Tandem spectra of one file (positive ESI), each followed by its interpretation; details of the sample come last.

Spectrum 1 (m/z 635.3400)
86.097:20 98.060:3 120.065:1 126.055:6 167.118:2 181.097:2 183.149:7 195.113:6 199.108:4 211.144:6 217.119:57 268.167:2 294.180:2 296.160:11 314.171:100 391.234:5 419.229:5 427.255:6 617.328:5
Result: Ion C30H47N6O9+, likely [M+H]+ of C30H46N6O9; structure open. Eluted at 2.2 min.
Possible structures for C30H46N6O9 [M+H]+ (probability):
- 13% CC(C)CC(NC(=O)C1CCCN1C(=O)C1CCC(=O)N1)C(=O)N1CCCC1C(=O)N1CCCC1C(=O)NC(C(=O)O)C(C)O (in silico)
- 3% CCC(C)C(NC(=O)C1CCCN1C(=O)C1CCC(=O)N1)C(=O)N1CCCC1C(=O)N1CCCC1C(=O)NC(C(=O)O)C(C)O (in silico)
- 84% something else
Assigned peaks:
- 86.097 C5H12N+
- 126.055 C6H8NO2+
- 183.149 C10H19N2O+
- 195.113 C10H15N2O2+
- 199.108 C9H15N2O3+
- 211.144 C11H19N2O2+
- 296.160 C14H22N3O4+
- 314.171 C14H24N3O5+
- 427.255 C20H35N4O6+
- 617.328 C30H45N6O8+ (H2O lost)

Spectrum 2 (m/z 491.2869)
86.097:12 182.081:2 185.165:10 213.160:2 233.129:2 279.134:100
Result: Ion C25H39N4O6+, likely [M+H]+ of C25H38N4O6; structure open. Eluted at 2.2 min.
Possible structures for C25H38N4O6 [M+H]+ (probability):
- 5% CCC(C)C(NC(=O)C(N)C(C)C)C(=O)N1CCCC1C(=O)NC(Cc1ccc(O)cc1)C(=O)O (in silico)
- 3% CC(C)CC(N)C(=O)NC(C(=O)N1CCCC1C(=O)NC(Cc1ccc(O)cc1)C(=O)O)C(C)C (in silico)
- 3% CCC(C)C(N)C(=O)NC(C(=O)N1CCCC1C(=O)NC(Cc1ccc(O)cc1)C(=O)O)C(C)C (in silico)
- 3% CC(C)CC(NC(=O)C(N)C(C)C)C(=O)N1CCCC1C(=O)NC(Cc1ccc(O)cc1)C(=O)O (in silico)
- 86% something else
Assigned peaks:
- 86.097 C5H12N+
- 185.165 C10H21N2O+
- 279.134 C14H19N2O4+

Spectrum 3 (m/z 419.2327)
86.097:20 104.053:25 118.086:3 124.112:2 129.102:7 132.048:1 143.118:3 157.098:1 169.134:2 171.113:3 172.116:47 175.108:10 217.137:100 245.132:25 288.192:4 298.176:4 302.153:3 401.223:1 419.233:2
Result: Ion C18H35N4O5S+, likely [M+H]+ of C18H34N4O5S; structure open. Likely class: Polypeptides. Eluted at 2.3 min.
Possible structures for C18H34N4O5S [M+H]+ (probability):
- 7% CSCCC(N)C(=O)NC(CC(C)C)C(=O)NCC(=O)NC(C(=O)O)C(C)C (in silico)
- 5% CCC(C)C(NC(=O)C(N)CCSC)C(=O)NCC(=O)NC(C(=O)O)C(C)C (in silico)
- 88% something else
Assigned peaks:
- 86.097 C5H12N+
- 104.053 C4H10NS+
- 129.102 C6H13N2O+
- 172.116 C9H18NS+
- 175.108 C7H15N2O3+
- 217.137 C10H21N2OS+
- 245.132 C11H21N2O2S+ (C7H14N2O3 lost)
- 288.192 C13H26N3O4+ (C5H9NOS lost)
- 419.233 C18H35N4O5S+ precursor

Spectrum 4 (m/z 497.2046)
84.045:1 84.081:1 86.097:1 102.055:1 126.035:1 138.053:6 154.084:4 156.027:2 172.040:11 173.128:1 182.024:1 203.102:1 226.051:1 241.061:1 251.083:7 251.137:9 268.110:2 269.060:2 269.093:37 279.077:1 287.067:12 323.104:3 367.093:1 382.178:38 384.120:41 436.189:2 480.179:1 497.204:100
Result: Ion C20H34N4NaO7S+, likely [M+Na]+ of C20H34N4O7S; structure open. Eluted at 2.3 min.
Possible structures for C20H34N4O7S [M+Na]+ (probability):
- 8% CCC(C)C(NC(=O)C1CCCN1C(=O)C(CCSC)NC(=O)C(N)CC(=O)O)C(=O)O (in silico)
- 6% CSCCC(NC(=O)C(N)CC(=O)O)C(=O)N1CCCC1C(=O)NC(CC(C)C)C(=O)O (in silico)
- 86% something else
Assigned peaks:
- 138.053 C5H9NNaO2+
- 154.084 C6H13NNaO2+
- 156.027 C4H7NNaO4+
- 436.189 C19H31N3NaO5S+ (CH3NO2 lost)
- 497.204 C20H34N4NaO7S+ precursor

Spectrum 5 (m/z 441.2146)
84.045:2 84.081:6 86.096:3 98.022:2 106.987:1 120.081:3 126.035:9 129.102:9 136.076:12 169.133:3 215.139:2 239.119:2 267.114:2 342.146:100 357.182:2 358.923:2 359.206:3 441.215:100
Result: Ion C18H34N4NaO5S+, likely [M+Na]+ of C18H34N4O5S; structure open. Likely class: Polypeptides. Another ion of the same compound would help confirm this. Eluted at 2.3 min.
Assigned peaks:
- 84.081 C5H10N+
- 129.102 C6H13N2O+
- 136.076 C8H10NO+
- 441.215 C18H34N4NaO5S+ precursor

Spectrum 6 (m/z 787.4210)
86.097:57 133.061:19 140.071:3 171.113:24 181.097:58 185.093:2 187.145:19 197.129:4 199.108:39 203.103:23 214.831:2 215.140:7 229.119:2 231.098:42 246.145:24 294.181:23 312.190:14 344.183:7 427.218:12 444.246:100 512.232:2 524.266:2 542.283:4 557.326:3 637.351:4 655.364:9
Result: Ion C34H59N8O13+, likely [M+H]+ of C34H58N8O13; structure open. Eluted at 2.3 min.
Assigned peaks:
- 86.097 C5H12N+
- 133.061 C4H9N2O3+
- 171.113 C8H15N2O2+
- 181.097 C9H13N2O2+
- 187.145 C9H19N2O2+
- 199.108 C9H15N2O3+
- 203.103 C8H15N2O4+
- 215.140 C10H19N2O3+
- 294.181 C15H24N3O3+

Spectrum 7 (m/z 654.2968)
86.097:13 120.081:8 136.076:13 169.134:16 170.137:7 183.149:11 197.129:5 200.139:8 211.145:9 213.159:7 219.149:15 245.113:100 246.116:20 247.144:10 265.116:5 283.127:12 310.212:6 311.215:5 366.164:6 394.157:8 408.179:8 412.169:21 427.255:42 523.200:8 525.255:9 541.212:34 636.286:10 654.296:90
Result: Ion C27H45N5NaO12+, likely [M+Na]+ of C27H45N5O12; structure open. Another ion of the same compound would help confirm this. Eluted at 2.3 min.
Assigned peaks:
- 86.097 C5H12N+
- 120.081 C8H10N+
- 136.076 C8H10NO+
- 169.134 C9H17N2O+
- 183.149 C10H19N2O+
- 200.139 C9H18N3O2+
- 211.145 C11H19N2O2+
- 213.159 C11H21N2O2+
- 219.149 C13H19N2O+
- 245.113 C10H17N2O5+
- 247.144 C14H19N2O2+
- 283.127 C11H20N2NaO5+
- 523.200 C21H32N4NaO10+ (C6H13NO2 lost)
- 636.286 C27H43N5NaO11+ (H2O lost)
- 654.296 C27H45N5NaO12+ precursor

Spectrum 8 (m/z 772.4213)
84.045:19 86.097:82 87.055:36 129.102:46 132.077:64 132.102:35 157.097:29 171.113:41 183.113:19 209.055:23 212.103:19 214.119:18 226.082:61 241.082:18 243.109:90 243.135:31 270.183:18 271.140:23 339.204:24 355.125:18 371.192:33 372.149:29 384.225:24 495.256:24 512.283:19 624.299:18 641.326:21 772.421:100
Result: Ion C33H58N9O12+, likely [M+H]+ of C33H57N9O12; structure open. Likely class: Polypeptides. Eluted at 2.3 min.
Assigned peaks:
- 84.045 C4H6NO+
- 86.097 C5H12N+
- 87.055 C3H7N2O+
- 129.102 C6H13N2O+
- 132.077 C4H10N3O2+
- 132.102 C6H14NO2+
- 157.097 C7H13N2O2+
- 171.113 C8H15N2O2+
- 183.113 C9H15N2O2+
- 209.055 C9H9N2O4+
- 212.103 C9H14N3O3+
- 214.119 C9H16N3O3+
- 241.082 C10H13N2O5+
- 772.421 C33H58N9O12+ precursor

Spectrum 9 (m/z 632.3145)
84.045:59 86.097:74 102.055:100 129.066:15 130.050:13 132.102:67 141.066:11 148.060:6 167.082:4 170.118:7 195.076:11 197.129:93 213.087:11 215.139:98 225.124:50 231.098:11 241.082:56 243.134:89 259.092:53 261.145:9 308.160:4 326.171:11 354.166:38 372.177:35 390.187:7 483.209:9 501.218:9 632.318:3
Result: Ion C27H46N5O12+, likely [M+H]+ of C27H45N5O12; structure open. Likely class: Carboxylic acids and derivatives. Eluted at 2.3 min.
Assigned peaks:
- 84.045 C4H6NO+
- 86.097 C5H12N+
- 102.055 C4H8NO2+
- 129.066 C5H9N2O2+
- 130.050 C5H8NO3+
- 132.102 C6H14NO2+
- 141.066 C6H9N2O2+
- 148.060 C5H10NO4+
- 170.118 C9H16NO2+
- 195.076 C9H11N2O3+
- 197.129 C10H17N2O2+
- 213.087 C9H13N2O4+
- 215.139 C10H19N2O3+
- 225.124 C11H17N2O3+
- 231.098 C9H15N2O5+
- 241.082 C10H13N2O5+
- 243.134 C11H19N2O4+
- 259.092 C10H15N2O6+
- 261.145 C11H21N2O5+
- 308.160 C15H22N3O4+
- 326.171 C15H24N3O5+
- 354.166 C16H24N3O6+
- 372.177 C16H26N3O7+
- 390.187 C16H28N3O8+
- 483.209 C21H31N4O9+ (C6H15NO3 lost)
- 501.218 C21H33N4O10+ (C6H13NO2 lost)
- 632.318 C27H46N5O12+ precursor

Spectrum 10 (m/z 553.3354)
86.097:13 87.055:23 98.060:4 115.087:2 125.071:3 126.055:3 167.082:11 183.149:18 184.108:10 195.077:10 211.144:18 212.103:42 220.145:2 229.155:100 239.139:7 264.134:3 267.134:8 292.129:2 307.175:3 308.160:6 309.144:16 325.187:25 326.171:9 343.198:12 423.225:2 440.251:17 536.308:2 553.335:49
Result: Ion C26H45N6O7+, likely [M+H]+ of C26H44N6O7; structure open. Eluted at 2.3 min.
Assigned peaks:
- 86.097 C5H12N+
- 87.055 C3H7N2O+
- 167.082 C8H11N2O2+
- 183.149 C10H19N2O+
- 184.108 C8H14N3O2+
- 195.077 C9H11N2O3+
- 211.144 C11H19N2O2+
- 212.103 C9H14N3O3+
- 229.155 C11H21N2O3+
- 239.139 C12H19N2O3+
- 308.160 C15H22N3O4+
- 309.144 C15H21N2O5+
- 325.187 C15H25N4O4+
- 326.171 C15H24N3O5+
- 343.198 C15H27N4O5+
- 440.251 C20H34N5O6+ (C6H11NO lost)
- 553.335 C26H45N6O7+ precursor

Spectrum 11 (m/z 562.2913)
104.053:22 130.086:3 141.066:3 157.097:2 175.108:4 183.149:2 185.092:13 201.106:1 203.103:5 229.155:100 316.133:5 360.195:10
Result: Ion C24H44N5O8S+, likely [M+H]+ of C24H43N5O8S; structure open. Eluted at 2.3 min.
Possible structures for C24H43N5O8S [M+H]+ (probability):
- 7% CSCCC(NC(=O)C(NC(=O)C(N)C(C)O)C(C)O)C(=O)N1CCCC1C(=O)NC(CC(C)C)C(=O)O (in silico)
- 5% CCC(C)C(NC(=O)C1CCCN1C(=O)C(CCSC)NC(=O)C(NC(=O)C(N)C(C)O)C(C)O)C(=O)O (in silico)
- 88% something else
Assigned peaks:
- 104.053 C4H10NS+
- 185.092 C8H13N2O3+
- 203.103 C8H15N2O4+
- 229.155 C11H21N2O3+
- 316.133 C13H22N3O4S+
- 360.195 C16H30N3O4S+

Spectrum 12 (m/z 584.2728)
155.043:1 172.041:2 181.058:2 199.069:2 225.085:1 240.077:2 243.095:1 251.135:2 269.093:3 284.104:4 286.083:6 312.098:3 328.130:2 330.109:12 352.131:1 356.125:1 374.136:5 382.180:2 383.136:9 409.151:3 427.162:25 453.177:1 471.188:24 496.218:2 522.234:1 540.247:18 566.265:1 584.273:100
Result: Ion C24H43N5NaO8S+, likely [M+Na]+ of C24H43N5O8S; structure open. Eluted at 2.3 min.
Assigned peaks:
- 155.043 C4H8N2NaO3+
- 172.041 C5H11NNaO2S+
- 199.069 C6H12N2NaO4+
- 225.085 C8H14N2NaO4+
- 251.135 C8H19N4O5+
- 383.136 C14H24N4NaO5S+
- 409.151 C16H26N4NaO5S+ (C8H17NO3 lost)
- 453.177 C18H30N4NaO6S+ (C6H13NO2 lost)
- 496.218 C20H35N5NaO6S+ (C4H8O2 lost)
- 522.234 C22H37N5NaO6S+ (C2H6O2 lost)
- 566.265 C24H41N5NaO7S+ (H2O lost)
- 584.273 C24H43N5NaO8S+ precursor

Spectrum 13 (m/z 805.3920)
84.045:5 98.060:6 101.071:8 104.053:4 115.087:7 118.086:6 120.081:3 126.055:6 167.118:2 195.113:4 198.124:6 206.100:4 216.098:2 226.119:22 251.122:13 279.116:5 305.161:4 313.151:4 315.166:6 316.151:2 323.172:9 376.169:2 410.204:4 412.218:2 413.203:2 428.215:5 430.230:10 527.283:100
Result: Ion C37H57N8O10S+, likely [M+H]+ of C37H56N8O10S; structure open. Eluted at 2.3 min.
Possible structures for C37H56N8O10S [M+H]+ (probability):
- 19% CSCCC(N)C(=O)NC(Cc1ccccc1)C(=O)N1CCCC1C(=O)N1CCCC1C(=O)NC(CCC(N)=O)C(=O)NC(CO)C(=O)NC(C(=O)O)C(C)C (in silico)
- 81% something else
Assigned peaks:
- 84.045 C4H6NO+
- 98.060 C5H8NO+
- 101.071 C4H9N2O+
- 104.053 C4H10NS+
- 115.087 C5H11N2O+
- 118.086 C5H12NO2+
- 126.055 C6H8NO2+
- 198.124 C9H16N3O2+
- 226.119 C10H16N3O3+

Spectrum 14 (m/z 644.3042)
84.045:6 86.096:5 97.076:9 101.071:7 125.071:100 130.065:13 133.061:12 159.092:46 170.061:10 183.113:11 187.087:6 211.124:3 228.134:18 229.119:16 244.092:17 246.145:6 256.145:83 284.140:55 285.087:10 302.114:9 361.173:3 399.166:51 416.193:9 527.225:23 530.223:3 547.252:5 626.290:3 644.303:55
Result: Ion C30H42N7O9+, likely [M+H]+ of C30H41N7O9; structure open. Eluted at 2.3 min.
Possible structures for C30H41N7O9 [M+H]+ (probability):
- 20% CC(C)C(NC(=O)C(CCC(N)=O)NC(=O)C(CC(=O)O)NC(=O)C(Cc1c[nH]c2ccccc12)NC(=O)C1CCCN1)C(=O)O (in silico)
- 80% something else
Assigned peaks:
- 84.045 C4H6NO+
- 86.096 C5H12N+
- 97.076 C5H9N2+
- 101.071 C4H9N2O+
- 125.071 C6H9N2O+
- 130.065 C9H8N+
- 133.061 C4H9N2O3+
- 159.092 C10H11N2+
- 170.061 C11H8NO+
- 183.113 C9H15N2O2+
- 187.087 C11H11N2O+
- 228.134 C10H18N3O3+
- 244.092 C9H14N3O5+
- 256.145 C15H18N3O+
- 284.140 C16H18N3O2+
- 547.252 C25H35N6O8+ (C5H7NO lost)
- 644.303 C30H42N7O9+ precursor

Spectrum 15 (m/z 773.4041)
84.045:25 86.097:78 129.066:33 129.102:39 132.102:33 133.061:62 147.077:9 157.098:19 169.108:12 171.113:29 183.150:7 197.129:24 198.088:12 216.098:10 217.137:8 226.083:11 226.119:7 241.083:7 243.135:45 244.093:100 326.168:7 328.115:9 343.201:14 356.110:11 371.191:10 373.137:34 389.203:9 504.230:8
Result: Ion C33H57N8O13+, likely [M+H]+ of C33H56N8O13; structure open. Eluted at 2.4 min.
Assigned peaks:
- 84.045 C4H6NO+
- 86.097 C5H12N+
- 129.066 C5H9N2O2+
- 129.102 C6H13N2O+
- 132.102 C6H14NO2+
- 133.061 C4H9N2O3+
- 147.077 C5H11N2O3+
- 157.098 C7H13N2O2+
- 169.108 C7H13N4O+
- 171.113 C8H15N2O2+
- 183.150 C10H19N2O+
- 197.129 C10H17N2O2+
- 198.088 C8H12N3O3+
- 226.119 C10H16N3O3+
- 326.168 C10H24N5O7+
- 504.230 C20H34N5O10+

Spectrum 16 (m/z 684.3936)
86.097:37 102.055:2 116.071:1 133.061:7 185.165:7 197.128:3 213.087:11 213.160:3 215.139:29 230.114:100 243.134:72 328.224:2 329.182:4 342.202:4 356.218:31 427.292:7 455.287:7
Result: Ion C31H54N7O10+, likely [M+H]+ of C31H53N7O10; structure open. Eluted at 2.4 min.
Assigned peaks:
- 86.097 C5H12N+
- 133.061 C4H9N2O3+
- 185.165 C10H21N2O+
- 215.139 C10H19N2O3+

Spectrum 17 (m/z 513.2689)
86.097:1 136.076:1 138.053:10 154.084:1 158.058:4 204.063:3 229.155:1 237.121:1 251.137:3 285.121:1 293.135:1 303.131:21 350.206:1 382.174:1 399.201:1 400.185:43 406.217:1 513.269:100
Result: Ion C25H38N4NaO6+, likely [M+Na]+ of C25H38N4O6; structure open. Eluted at 2.4 min.
Possible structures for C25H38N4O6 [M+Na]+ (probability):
- 20% tyrosyl-l-valyl-l-prolyl-l-leucine, CC(C)CC(NC(=O)C1CCCN1C(=O)C(NC(=O)C(N)Cc1ccc(O)cc1)C(C)C)C(=O)O
- 3% CCC(C)C(NC(=O)C1CCCN1C(=O)C(NC(=O)C(N)Cc1ccc(O)cc1)C(C)C)C(=O)O (in silico)
- 77% something else
Assigned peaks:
- 138.053 C5H9NNaO2+
- 158.058 C8H9NNaO+
- 204.063 C9H11NNaO3+
- 513.269 C25H38N4NaO6+ precursor

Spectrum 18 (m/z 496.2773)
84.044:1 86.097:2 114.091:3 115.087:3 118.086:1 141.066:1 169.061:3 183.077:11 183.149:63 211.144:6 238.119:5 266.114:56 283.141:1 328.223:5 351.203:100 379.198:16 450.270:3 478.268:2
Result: Ion C23H38N5O7+, likely [M+H]+ of C23H37N5O7; structure open. Likely class: Polypeptides. Eluted at 2.4 min.
Possible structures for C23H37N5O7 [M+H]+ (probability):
- 15% CCC(C)C(NC(=O)C1CCCN1C(=O)CNC(=O)C1CCC(=O)N1)C(=O)NC(C(=O)O)C(C)C (in silico)
- 4% CC(C)CC(NC(=O)C1CCCN1C(=O)CNC(=O)C1CCC(=O)N1)C(=O)NC(C(=O)O)C(C)C (in silico)
- 81% something else
Assigned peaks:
- 183.077 C8H11N2O3+
- 183.149 C10H19N2O+
- 211.144 C11H19N2O2+
- 238.119 C11H16N3O3+
- 266.114 C12H16N3O4+
- 328.223 C16H30N3O4+ (C7H8N2O3 lost)
- 351.203 C17H27N4O4+ (C6H11NO3 lost)
- 379.198 C18H27N4O5+ (C5H11NO2 lost)

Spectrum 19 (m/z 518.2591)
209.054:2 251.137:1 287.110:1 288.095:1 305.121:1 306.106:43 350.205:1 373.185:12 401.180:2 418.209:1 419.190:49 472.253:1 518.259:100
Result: Ion C23H37N5NaO7+, likely [M+Na]+ of C23H37N5O7; structure open. Eluted at 2.4 min.
Possible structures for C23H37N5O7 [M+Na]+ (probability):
- 15% CCC(C)C(NC(=O)C1CCCN1C(=O)CNC(=O)C1CCC(=O)N1)C(=O)NC(C(=O)O)C(C)C (in silico)
- 7% CC(C)CC(NC(=O)C1CCCN1C(=O)CNC(=O)C1CCC(=O)N1)C(=O)NC(C(=O)O)C(C)C (in silico)
- 78% something else
Assigned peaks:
- 209.054 C7H10N2NaO4+
- 373.185 C17H26N4NaO4+ (C6H11NO3 lost)
- 518.259 C23H37N5NaO7+ precursor

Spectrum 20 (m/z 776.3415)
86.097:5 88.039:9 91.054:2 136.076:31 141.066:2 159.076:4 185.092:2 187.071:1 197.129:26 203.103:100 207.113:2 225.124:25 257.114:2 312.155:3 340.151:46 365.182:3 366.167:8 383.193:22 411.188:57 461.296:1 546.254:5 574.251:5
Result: Ion C35H50N7O13+, likely [M+H]+ of C35H49N7O13; structure open. Eluted at 2.4 min.
Possible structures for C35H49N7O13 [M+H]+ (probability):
- 10% CC(C)CC(NC(=O)C1CCC(=O)N1)C(=O)NC(CC(=O)O)C(=O)NC(C)C(=O)NC(Cc1ccc(O)cc1)C(=O)N1CCCC1C(=O)NC(CO)C(=O)O (in silico)
- 90% something else
Assigned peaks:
- 86.097 C5H12N+
- 88.039 C3H6NO2+
- 136.076 C8H10NO+
- 197.129 C10H17N2O2+
- 203.103 C8H15N2O4+
- 225.124 C11H17N2O3+

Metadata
MS platform: Q Exactive
Preparation in this study: Agar sections from petri dish cultures on LB; UHPLC C18 Kinetex column, water/acetonitrile with 0.1% formic acid gradient; Q Exactive positive mode data-dependent MS/MS.
Run type: medium control
Medium: LB agar
Data set: Pseud Bac timecourse 2
